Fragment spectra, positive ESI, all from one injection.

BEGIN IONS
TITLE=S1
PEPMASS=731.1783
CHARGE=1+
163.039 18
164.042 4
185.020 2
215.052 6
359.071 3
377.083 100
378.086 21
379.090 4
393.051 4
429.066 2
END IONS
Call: The ion is C32H36NaO18+. Class: Organooxygen compounds. (p = 1.00). Observed at 2.1 min.
Assigned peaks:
  m/z 215.052 C7H12NaO6+
  m/z 163.039 C9H7O3+

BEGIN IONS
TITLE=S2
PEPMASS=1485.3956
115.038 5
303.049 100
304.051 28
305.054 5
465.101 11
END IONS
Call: Not annotated. Observed at 2.7 min.

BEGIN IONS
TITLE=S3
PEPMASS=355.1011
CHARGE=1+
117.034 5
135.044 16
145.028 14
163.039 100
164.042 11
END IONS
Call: [M+H]+ of Chlorogenic Acid (C16H18O9); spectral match. c1cc(O)c(O)cc1C=CC(=O)OC1CC(O)(C(=O)O)CC(O)C1O Alternative with the same formula: Cryptochlorogenic acid (O=C(C=Cc1ccc(O)c(O)c1)OC1C(O)CC(O)(C(=O)O)CC1O). Compound class: Organooxygen compounds. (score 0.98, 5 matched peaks). Observed at 2.0 min.
Assigned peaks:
  m/z 163.039 C9H7O3+
  m/z 145.028 C9H5O2+
  m/z 135.044 C8H7O2+
  m/z 117.034 C8H5O+

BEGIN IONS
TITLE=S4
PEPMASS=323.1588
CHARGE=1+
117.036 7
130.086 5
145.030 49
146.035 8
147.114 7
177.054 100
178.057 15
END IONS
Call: Ion C16H23N2O5+, likely [M+H]+ of C16H22N2O5; structure open. Class: Cinnamic acids and derivatives. (p = 0.99). Observed at 1.6 min.
Candidates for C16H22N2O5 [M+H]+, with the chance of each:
  Feruloyl lysine, COc1cc(C=CC(=O)NCCCCC(N)C(=O)O)ccc1O (in silico) (12%)
  COc1cc(C=CC(=O)NC(CCCCN)C(=O)O)ccc1O (in silico) (3%)
  something else (85%)
Assigned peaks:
  m/z 177.054 C10H9O3+
  m/z 130.086 C6H12NO2+

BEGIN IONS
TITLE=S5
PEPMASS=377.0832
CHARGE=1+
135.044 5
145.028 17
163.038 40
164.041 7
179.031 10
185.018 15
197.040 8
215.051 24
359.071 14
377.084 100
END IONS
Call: [M+Na]+ of Chlorogenic Acid (C16H18O9); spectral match. O=C(C=Cc1ccc(O)c(O)c1)OC1CC(O)(C(=O)O)CC(O)C1O Ambiguous: Cryptochlorogenic acid (O=C(C=Cc1ccc(O)c(O)c1)OC1C(O)CC(O)(C(=O)O)CC1O) fits too. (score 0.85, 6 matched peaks) Possibly an in-source product of S1. Observed at 2.1 min.
Assigned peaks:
  m/z 377.084 C16H18NaO9+ (precursor)
  m/z 359.071 C16H16NaO8+ loss of H2O
  m/z 215.051 C7H12NaO6+
  m/z 179.031 C7H8NaO4+
  m/z 163.038 C9H7O3+

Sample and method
Organism: Solanum lycopersicum
Mass spectrometer: maXis
Preparation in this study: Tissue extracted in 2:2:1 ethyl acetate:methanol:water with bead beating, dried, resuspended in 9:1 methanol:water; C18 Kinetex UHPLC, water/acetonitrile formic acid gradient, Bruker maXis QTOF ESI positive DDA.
Run details: material: petiole; method: maXis QTOF, C18, positive mode
Dataset: 3D Nightshade MaXis
Tags: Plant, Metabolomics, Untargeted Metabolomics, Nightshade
